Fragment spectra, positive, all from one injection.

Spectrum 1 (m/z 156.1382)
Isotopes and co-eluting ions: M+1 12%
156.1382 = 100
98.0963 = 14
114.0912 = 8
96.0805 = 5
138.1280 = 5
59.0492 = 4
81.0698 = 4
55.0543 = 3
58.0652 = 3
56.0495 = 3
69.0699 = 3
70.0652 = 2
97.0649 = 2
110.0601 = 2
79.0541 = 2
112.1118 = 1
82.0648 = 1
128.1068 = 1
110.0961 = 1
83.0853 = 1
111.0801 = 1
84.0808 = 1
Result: The ion is C9H18NO+. Possibly formed in the source. Retention 1.8 min. CE 40.
Fragment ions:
- 55.0543 = C4H7+
- 56.0495 = C3H6N+
- 58.0652 = C3H8N+ loss of C6H10O
- 59.0492 = C3H7O+ loss of C6H11N
- 69.0699 = C5H9+ loss of C4H9NO
- 70.0652 = C4H8N+ loss of C5H10O
- 79.0541 = C6H7+ loss of C3H11NO
- 81.0698 = C6H9+ loss of C3H9NO
- 82.0648 = C5H8N+ loss of C4H10O
- 83.0853 = C6H11+ loss of C3H7NO
- 84.0808 = C5H10N+ loss of C4H8O
- 96.0805 = C6H10N+ loss of C3H8O
- 97.0649 = C6H9O+ loss of C3H9N
- 98.0963 = C6H12N+ loss of C3H6O
- 110.0961 = C7H12N+ loss of C2H6O
- 111.0801 = C7H11O+ loss of C2H7N
- 112.1118 = C7H14N+ loss of C2H4O
- 114.0912 = C6H12NO+ loss of C3H6
- 128.1068 = C7H14NO+ loss of C2H4
- 138.1280 = C9H16N+ loss of H2O
- 156.1382 = C9H18NO+ precursor

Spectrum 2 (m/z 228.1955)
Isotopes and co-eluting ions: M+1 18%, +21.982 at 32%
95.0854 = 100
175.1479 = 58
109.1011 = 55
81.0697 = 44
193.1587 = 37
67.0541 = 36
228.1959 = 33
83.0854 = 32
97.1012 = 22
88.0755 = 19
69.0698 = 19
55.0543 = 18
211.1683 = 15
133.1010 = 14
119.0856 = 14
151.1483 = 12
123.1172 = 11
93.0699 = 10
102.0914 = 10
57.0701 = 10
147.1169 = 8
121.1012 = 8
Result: The ion is C13H26NO2+. Likely class: Fatty Acyls. Retention 1.7 min. CE 40.
Fragment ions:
- 55.0543 = C4H7+
- 57.0701 = C4H9+
- 67.0541 = C5H7+
- 69.0698 = C5H9+
- 81.0697 = C6H9+
- 83.0854 = C6H11+
- 88.0755 = C4H10NO+
- 93.0699 = C7H9+
- 95.0854 = C7H11+
- 97.1012 = C7H13+
- 102.0914 = C5H12NO+
- 109.1011 = C8H13+
- 119.0856 = C9H11+
- 121.1012 = C9H13+
- 123.1172 = C9H15+
- 133.1010 = C10H13+ loss of C3H13NO2
- 147.1169 = C11H15+ loss of C2H11NO2
- 151.1483 = C11H19+ loss of C2H7NO2
- 175.1479 = C13H19+ loss of 2 H2O + NH3
- 193.1587 = C13H21O+ loss of H2O + NH3
- 211.1683 = C13H23O2+ loss of NH3
- 228.1959 = C13H26NO2+ precursor

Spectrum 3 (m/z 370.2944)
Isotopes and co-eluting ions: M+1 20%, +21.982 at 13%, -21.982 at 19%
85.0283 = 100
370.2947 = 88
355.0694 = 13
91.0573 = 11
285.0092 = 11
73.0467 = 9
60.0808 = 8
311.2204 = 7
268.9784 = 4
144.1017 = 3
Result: [M+H]+ of CAR 14:1, C21H39NO4 (rule-based lipid annotation). Retention 1.8 min. CE 40.
Fragment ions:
- 60.0808 = C3H10N+
- 85.0283 = C4H5O2+
- 311.2204 = C18H31O4+ loss of C3H9N
- 370.2947 = C21H40NO4+ precursor

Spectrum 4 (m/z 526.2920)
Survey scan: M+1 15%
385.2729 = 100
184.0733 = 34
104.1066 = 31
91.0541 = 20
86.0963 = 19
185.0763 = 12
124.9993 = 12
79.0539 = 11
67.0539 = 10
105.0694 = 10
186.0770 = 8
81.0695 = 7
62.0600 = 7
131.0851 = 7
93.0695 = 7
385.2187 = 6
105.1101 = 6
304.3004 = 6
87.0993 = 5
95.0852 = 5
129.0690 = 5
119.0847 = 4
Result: The ion is C27H45NO7P+. Likely class: Glycerophospholipids. Retention 1.7 min. CE 40.
Fragment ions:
- 62.0600 = C2H8NO+
- 67.0539 = C5H7+
- 79.0539 = C6H7+
- 81.0695 = C6H9+
- 86.0963 = C5H12N+
- 91.0541 = C7H7+
- 93.0695 = C7H9+
- 95.0852 = C7H11+
- 104.1066 = C5H14NO+
- 105.0694 = C8H9+
- 119.0847 = C9H11+
- 124.9993 = C2H6O4P+
- 129.0690 = C10H9+
- 131.0851 = C10H11+
- 184.0733 = C5H15NO4P+
- 304.3004 = C21H38N+
- 385.2729 = C25H37O3+

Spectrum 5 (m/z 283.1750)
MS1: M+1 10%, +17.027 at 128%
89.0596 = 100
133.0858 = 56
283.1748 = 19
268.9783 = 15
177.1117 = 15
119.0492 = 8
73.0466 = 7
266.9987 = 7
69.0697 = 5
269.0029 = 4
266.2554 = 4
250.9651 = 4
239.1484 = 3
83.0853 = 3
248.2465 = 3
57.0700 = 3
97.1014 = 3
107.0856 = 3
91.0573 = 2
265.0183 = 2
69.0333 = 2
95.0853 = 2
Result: Level 3: C12H26O7 | [M+H]+ | Hexaethylene glycol or isomer | C(COCCO)OCCOCCOCCOCCO. Retention 1.8 min. CE 40.
Fragment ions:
- 89.0596 = C4H9O2+
- 133.0858 = C6H13O3+
- 177.1117 = C8H17O4+
- 239.1484 = C10H23O6+ loss of C2H4O
- 283.1748 = C12H27O7+ precursor

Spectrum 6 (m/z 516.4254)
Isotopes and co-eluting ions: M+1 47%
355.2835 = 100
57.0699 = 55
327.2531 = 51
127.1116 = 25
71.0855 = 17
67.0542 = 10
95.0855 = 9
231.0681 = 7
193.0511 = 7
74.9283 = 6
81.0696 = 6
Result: The ion is C29H58NO6+. Likely class: Glycerolipids. Retention 1.8 min. CE 40.
Fragment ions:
- 57.0699 = C4H9+
- 67.0542 = C5H7+
- 71.0855 = C5H11+
- 81.0696 = C6H9+
- 95.0855 = C7H11+
- 127.1116 = C8H15O+
- 327.2531 = C19H35O4+
- 355.2835 = C21H39O4+

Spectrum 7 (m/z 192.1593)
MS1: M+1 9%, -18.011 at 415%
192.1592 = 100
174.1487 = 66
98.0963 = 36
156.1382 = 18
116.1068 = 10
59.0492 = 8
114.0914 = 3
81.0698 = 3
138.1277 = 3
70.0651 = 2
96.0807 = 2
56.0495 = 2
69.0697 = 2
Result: Putatively Triisopropanolamine (C9H21NO3, [M+H]+): CC(O)CN(CC(C)O)CC(C)O A positional isomer or stereoisomer could give the same spectrum. Retention 1.8 min. CE 40.
Fragment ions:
- 59.0492 = C3H7O+
- 81.0698 = C6H9+
- 96.0807 = C6H10N+ loss of C3H12O3
- 98.0963 = C6H12N+ loss of C3H10O3
- 114.0914 = C6H12NO+ loss of C3H10O2
- 116.1068 = C6H14NO+ loss of C3H8O2
- 138.1277 = C9H16N+ loss of 3 H2O
- 156.1382 = C9H18NO+ loss of 2 H2O
- 174.1487 = C9H20NO2+ loss of H2O
- 192.1592 = C9H22NO3+ precursor

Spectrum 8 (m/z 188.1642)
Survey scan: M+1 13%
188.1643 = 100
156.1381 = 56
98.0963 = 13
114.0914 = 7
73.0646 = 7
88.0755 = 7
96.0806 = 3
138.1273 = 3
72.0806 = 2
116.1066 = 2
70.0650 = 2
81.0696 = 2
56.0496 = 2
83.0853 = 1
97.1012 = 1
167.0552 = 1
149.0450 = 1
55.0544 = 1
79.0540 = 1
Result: The ion is C10H22NO2+. Retention 1.7 min. CE 40.
Fragment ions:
- 73.0646 = C4H9O+
- 88.0755 = C4H10NO+
- 96.0806 = C6H10N+ loss of C4H12O2
- 98.0963 = C6H12N+ loss of C4H10O2
- 114.0914 = C6H12NO+ loss of C4H10O
- 138.1273 = C9H16N+ loss of CH6O2
- 156.1381 = C9H18NO+ loss of CH4O
- 188.1643 = C10H22NO2+ precursor

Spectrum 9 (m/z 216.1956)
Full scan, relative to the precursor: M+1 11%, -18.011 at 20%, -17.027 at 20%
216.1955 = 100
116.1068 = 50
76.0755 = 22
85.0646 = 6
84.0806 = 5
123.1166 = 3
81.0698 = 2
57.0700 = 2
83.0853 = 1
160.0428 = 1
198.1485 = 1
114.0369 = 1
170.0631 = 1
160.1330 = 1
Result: Level 3: related to the [M+H]+ ion of 4-Hydroxy-1-(2-hydroxyethyl)-2,2,6,6-tetramethylpiperidine, CC1(C)CC(O)CC(C)(C)N1CCO, with +CH2 (+14.0157 Da). So [M+H]+ of C12H25NO2. Most simply one more CH2 (methylated form or homolog), position undetermined. The formula is firmer than the structure. Retention 1.7 min. CE 40.
Fragment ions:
- 57.0700 = C4H9+
- 76.0755 = C3H10NO+
- 81.0698 = C6H9+
- 83.0853 = C6H11+
- 84.0806 = C5H10N+
- 85.0646 = C5H9O+
- 116.1068 = C6H14NO+
- 123.1166 = C9H15+ loss of C3H11NO2
- 216.1955 = C12H26NO2+ precursor

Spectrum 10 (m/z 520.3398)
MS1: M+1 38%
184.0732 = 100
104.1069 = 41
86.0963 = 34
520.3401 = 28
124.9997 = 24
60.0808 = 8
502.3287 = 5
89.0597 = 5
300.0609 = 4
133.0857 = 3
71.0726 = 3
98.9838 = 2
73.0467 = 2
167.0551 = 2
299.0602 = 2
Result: LPC 18:2, C26H50NO7P, [M+H]+; lysophosphatidylcholine by its class-specific fragments. Retention 1.8 min. CE 40.
Fragment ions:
- 60.0808 = C3H10N+
- 86.0963 = C5H12N+
- 104.1069 = C5H14NO+
- 124.9997 = C2H6O4P+
- 184.0732 = C5H15NO4P+
- 502.3287 = C26H49NO6P+ loss of H2O
- 520.3401 = C26H51NO7P+ precursor

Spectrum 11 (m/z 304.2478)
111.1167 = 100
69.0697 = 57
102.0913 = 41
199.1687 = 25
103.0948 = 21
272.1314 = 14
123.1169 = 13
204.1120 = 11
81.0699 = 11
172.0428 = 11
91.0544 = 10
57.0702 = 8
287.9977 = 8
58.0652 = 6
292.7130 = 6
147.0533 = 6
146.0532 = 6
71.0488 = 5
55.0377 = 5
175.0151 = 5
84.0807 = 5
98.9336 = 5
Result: The ion is C16H34NO4+. Retention 1.8 min. CE 40.
Fragment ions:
- 57.0702 = C4H9+
- 69.0697 = C5H9+
- 71.0488 = C4H7O+
- 81.0699 = C6H9+
- 91.0544 = C7H7+
- 111.1167 = C8H15+
- 123.1169 = C9H15+
- 199.1687 = C12H23O2+

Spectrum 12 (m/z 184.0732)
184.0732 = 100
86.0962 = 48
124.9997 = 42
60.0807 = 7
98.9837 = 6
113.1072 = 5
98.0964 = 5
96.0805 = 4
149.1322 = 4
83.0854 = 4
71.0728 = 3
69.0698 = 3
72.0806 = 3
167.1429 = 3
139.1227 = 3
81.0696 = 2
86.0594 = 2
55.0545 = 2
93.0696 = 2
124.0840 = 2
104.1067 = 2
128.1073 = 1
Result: The ion is C5H15NO4P+. Possibly formed in the source. Retention 1.7 min. CE 40.
Fragment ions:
- 60.0807 = C3H10N+
- 69.0698 = C5H9+
- 72.0806 = C4H10N+
- 86.0594 = C4H8NO+ loss of CH7O3P
- 86.0962 = C5H12N+ loss of H3PO4
- 98.9837 = H4O4P+ loss of C5H11N
- 124.9997 = C2H6O4P+ loss of C3H9N
- 184.0732 = C5H15NO4P+ precursor

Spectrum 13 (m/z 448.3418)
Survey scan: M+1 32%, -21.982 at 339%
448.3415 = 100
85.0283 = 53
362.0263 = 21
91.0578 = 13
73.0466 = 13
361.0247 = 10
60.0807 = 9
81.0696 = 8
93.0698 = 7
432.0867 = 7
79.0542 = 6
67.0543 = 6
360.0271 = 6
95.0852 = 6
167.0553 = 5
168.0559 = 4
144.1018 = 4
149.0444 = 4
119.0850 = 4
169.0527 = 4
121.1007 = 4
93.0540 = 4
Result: The ion is C27H46NO4+. Retention 1.7 min. CE 40.
Fragment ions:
- 60.0807 = C3H10N+
- 67.0543 = C5H7+
- 79.0542 = C6H7+
- 81.0696 = C6H9+
- 85.0283 = C4H5O2+
- 93.0540 = C3H9O3+
- 93.0698 = C7H9+
- 95.0852 = C7H11+
- 119.0850 = C9H11+
- 121.1007 = C9H13+
- 144.1018 = C7H14NO2+
- 448.3415 = C27H46NO4+ precursor

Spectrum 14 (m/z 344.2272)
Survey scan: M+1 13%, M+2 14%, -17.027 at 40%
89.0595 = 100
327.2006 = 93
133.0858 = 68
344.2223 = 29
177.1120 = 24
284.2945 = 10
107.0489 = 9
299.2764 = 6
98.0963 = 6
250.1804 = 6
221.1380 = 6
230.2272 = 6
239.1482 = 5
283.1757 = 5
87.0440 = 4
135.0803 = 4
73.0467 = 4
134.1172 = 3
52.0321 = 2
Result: C14H30O8, seen as [M+NH4]+; assigned to heptaethylene glycol, OCCOCCOCCOCCOCCOCCOCCO. Likely class: Organooxygen compounds. Retention 1.7 min. CE 40.
Fragment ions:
- 87.0440 = C4H7O2+
- 89.0595 = C4H9O2+ (*CCOCCO)
- 107.0489 = C7H7O+
- 133.0858 = C6H13O3+ (*CCOCCOCCO)
- 135.0803 = C9H11O+
- 177.1120 = C8H17O4+ (*CCOCCOCCOCCO)
- 239.1482 = C10H23O6+ (*OCCOCCOCCOCCOCCO)
- 283.1757 = C12H27O7+ (*OCCOCCOCCOCCOCCOCCO)
- 327.2006 = C14H31O8+ loss of NH3
Chance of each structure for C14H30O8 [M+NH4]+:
- heptaethylene glycol, OCCOCCOCCOCCOCCOCCOCCO 0.94
- none of these 0.06

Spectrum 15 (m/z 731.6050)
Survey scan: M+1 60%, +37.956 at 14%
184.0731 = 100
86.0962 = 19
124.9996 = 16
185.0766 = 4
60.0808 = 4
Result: SM 36:1;O2, C41H83N2O6P, [M+H]+; sphingomyelin by its class-specific fragments. Sum composition; the individual chains are not resolved. Retention 1.8 min. CE 40.
Fragment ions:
- 86.0962 = C5H12N+
- 124.9996 = C2H6O4P+
- 184.0731 = C5H15NO4P+

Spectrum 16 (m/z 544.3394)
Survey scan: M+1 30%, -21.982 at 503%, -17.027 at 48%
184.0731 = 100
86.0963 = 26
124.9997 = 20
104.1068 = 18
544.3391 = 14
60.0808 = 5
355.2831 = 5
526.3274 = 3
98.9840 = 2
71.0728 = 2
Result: Lipid LPC 20:4 (C28H50NO7P, [M+H]+); chains and positions are not fixed. Retention 1.7 min. CE 40.
Fragment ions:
- 60.0808 = C3H10N+
- 86.0963 = C5H12N+
- 104.1068 = C5H14NO+
- 124.9997 = C2H6O4P+
- 184.0731 = C5H15NO4P+
- 355.2831 = C21H39O4+
- 544.3391 = C28H51NO7P+ precursor

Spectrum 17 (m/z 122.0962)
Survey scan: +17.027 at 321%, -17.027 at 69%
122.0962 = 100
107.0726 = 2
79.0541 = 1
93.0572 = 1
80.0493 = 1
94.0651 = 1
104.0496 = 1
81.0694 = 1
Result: The ion is C8H12N+. Retention 1.7 min. CE 40.
Fragment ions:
- 79.0541 = C6H7+ loss of C2H5N
- 80.0493 = C5H6N+ loss of C3H6
- 81.0694 = C6H9+ loss of C2H3N
- 93.0572 = C6H7N+•
- 94.0651 = C6H8N+ loss of C2H4
- 107.0726 = C7H9N+•
- 122.0962 = C8H12N+ precursor

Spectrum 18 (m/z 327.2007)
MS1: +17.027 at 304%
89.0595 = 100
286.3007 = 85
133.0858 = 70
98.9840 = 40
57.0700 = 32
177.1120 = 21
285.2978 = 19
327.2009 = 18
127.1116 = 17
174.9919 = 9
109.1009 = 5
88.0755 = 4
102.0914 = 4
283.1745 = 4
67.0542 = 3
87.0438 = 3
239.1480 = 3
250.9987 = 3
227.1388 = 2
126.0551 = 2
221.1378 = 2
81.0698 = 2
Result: C14H30O8, seen as [M+H]+; assigned to heptaethylene glycol, OCCOCCOCCOCCOCCOCCOCCO. Likely class: Organooxygen compounds. Retention 1.7 min. CE 40.
Fragment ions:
- 57.0700 = C4H9+
- 89.0595 = C4H9O2+ (*CCOCCO)
- 109.1009 = C8H13+
- 127.1116 = C8H15O+
- 133.0858 = C6H13O3+ (*CCOCCOCCO)
- 177.1120 = C8H17O4+ (*CCOCCOCCOCCO)
- 327.2009 = C14H31O8+ precursor
Chance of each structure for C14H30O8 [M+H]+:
- heptaethylene glycol, OCCOCCOCCOCCOCCOCCOCCO 1.00
- none of these 0.00

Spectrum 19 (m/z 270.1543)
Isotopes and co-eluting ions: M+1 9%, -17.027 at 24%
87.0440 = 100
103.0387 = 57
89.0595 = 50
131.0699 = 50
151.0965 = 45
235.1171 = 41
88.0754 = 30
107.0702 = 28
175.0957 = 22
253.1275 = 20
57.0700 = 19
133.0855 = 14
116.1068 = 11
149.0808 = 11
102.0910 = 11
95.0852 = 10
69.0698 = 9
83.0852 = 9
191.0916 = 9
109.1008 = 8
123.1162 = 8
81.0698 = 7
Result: Ion formula probably C10H24NO7+. Retention 1.8 min. CE 40.
Fragment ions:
- 57.0700 = C4H9+
- 69.0698 = C5H9+
- 81.0698 = C6H9+
- 83.0852 = C6H11+
- 87.0440 = C4H7O2+
- 89.0595 = C4H9O2+
- 95.0852 = C7H11+
- 103.0387 = C4H7O3+
- 107.0702 = C4H11O3+
- 109.1008 = C8H13+
- 123.1162 = C9H15+
- 131.0699 = C6H11O3+
- 133.0855 = C6H13O3+
- 149.0808 = C6H13O4+
- 151.0965 = C6H15O4+
- 175.0957 = C8H15O4+ loss of C2H9NO3
- 191.0916 = C8H15O5+ loss of C2H9NO2
- 235.1171 = C10H19O6+ loss of H2O + NH3
- 253.1275 = C10H21O7+ loss of NH3

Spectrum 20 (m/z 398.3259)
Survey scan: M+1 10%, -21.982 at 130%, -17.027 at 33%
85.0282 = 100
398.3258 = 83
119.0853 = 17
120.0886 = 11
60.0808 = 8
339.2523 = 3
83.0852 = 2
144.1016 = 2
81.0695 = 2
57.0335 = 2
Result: The ion is C23H44NO4+. Likely class: Fatty Acyls. Retention 1.7 min. CE 40.
Fragment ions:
- 60.0808 = C3H10N+
- 85.0282 = C4H5O2+
- 119.0853 = C9H11+
- 398.3258 = C23H44NO4+ precursor

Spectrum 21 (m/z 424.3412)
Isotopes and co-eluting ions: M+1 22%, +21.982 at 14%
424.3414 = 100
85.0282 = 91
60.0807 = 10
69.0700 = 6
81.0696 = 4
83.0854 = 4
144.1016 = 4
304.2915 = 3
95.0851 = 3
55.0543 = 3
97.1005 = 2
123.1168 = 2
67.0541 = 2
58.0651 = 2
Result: The ion is C25H46NO4+. Likely class: Fatty Acyls. Retention 1.7 min. CE 40.
Fragment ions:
- 60.0807 = C3H10N+
- 69.0700 = C5H9+
- 81.0696 = C6H9+
- 83.0854 = C6H11+
- 85.0282 = C4H5O2+
- 144.1016 = C7H14NO2+
- 424.3414 = C25H46NO4+ precursor

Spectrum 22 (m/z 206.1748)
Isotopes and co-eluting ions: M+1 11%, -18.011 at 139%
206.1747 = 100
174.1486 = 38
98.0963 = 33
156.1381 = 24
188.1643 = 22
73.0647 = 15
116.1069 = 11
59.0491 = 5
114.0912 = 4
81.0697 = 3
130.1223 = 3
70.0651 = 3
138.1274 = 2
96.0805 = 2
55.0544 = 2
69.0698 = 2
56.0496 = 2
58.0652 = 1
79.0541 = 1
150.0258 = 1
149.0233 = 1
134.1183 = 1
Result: The ion is C10H24NO3+. Retention 1.7 min. CE 40.
Fragment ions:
- 55.0544 = C4H7+
- 59.0491 = C3H7O+
- 69.0698 = C5H9+
- 70.0651 = C4H8N+
- 73.0647 = C4H9O+
- 81.0697 = C6H9+
- 96.0805 = C6H10N+
- 98.0963 = C6H12N+
- 116.1069 = C6H14NO+ loss of C4H10O2
- 130.1223 = C7H16NO+ loss of C3H8O2
- 138.1274 = C9H16N+ loss of CH8O3
- 156.1381 = C9H18NO+ loss of CH6O2
- 174.1486 = C9H20NO2+ loss of CH4O
- 188.1643 = C10H22NO2+ loss of H2O
- 206.1747 = C10H24NO3+ precursor

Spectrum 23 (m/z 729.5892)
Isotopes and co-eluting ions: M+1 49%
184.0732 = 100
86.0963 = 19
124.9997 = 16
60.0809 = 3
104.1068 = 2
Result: sphingomyelin; SM 36:2;O2; C41H81N2O6P; [M+H]+. Sum composition; the individual chains are not resolved. Retention 1.7 min. CE 40.
Fragment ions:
- 86.0963 = C5H12N+
- 124.9997 = C2H6O4P+
- 184.0732 = C5H15NO4P+

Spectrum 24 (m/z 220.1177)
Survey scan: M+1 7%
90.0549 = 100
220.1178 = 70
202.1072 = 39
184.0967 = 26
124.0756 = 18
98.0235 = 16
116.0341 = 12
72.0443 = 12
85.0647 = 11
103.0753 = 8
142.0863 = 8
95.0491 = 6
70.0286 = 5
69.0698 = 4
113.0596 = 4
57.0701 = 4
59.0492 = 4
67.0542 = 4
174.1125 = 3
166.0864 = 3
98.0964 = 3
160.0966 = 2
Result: Likely formula C9H17NO5 ([M+H]+, ion C9H18NO5+). Retention 1.8 min. CE 40.
Fragment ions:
- 69.0698 = C5H9+
- 70.0286 = C3H4NO+
- 72.0443 = C3H6NO+
- 85.0647 = C5H9O+
- 90.0549 = C3H8NO2+
- 95.0491 = C6H7O+
- 98.0235 = C4H4NO2+
- 103.0753 = C5H11O2+
- 116.0341 = C4H6NO3+
- 124.0756 = C7H10NO+ loss of C2H8O4
- 142.0863 = C7H12NO2+ loss of C2H6O3
- 184.0967 = C9H14NO3+ loss of 2 H2O
- 202.1072 = C9H16NO4+ loss of H2O
- 220.1178 = C9H18NO5+ precursor
Chance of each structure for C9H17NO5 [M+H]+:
- pantothenic acid, CC(C)(CO)C(O)C(=O)NCCC(=O)O 0.43
- none of these 0.57

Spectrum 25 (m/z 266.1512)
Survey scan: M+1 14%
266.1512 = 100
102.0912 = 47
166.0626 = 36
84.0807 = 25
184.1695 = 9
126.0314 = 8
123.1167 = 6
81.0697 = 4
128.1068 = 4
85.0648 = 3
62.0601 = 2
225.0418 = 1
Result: The ion is C13H25KNO2+. Another ion of the same compound would help confirm this. Retention 1.8 min. CE 40.
Fragment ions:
- 62.0601 = C2H8NO+
- 81.0697 = C6H9+
- 84.0807 = C5H10N+
- 85.0648 = C5H9O+
- 102.0912 = C5H12NO+
- 123.1167 = C9H15+
- 126.0314 = C4H9KNO+
- 128.1068 = C7H14NO+
- 166.0626 = C7H13KNO+
- 184.1695 = C11H22NO+ loss of C2H3KO
- 266.1512 = C13H25KNO2+ precursor

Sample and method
Mass spectrometer: Thermo Q Exactive HF-X Orbitrap
Sample metadata: run type: pooled QC; method: data-dependent MS/MS, positive mode; material: Brain; chromatography: HILIC; SeQuant ZIC- pHILIC (150 x 2.1mm,5um)
Title: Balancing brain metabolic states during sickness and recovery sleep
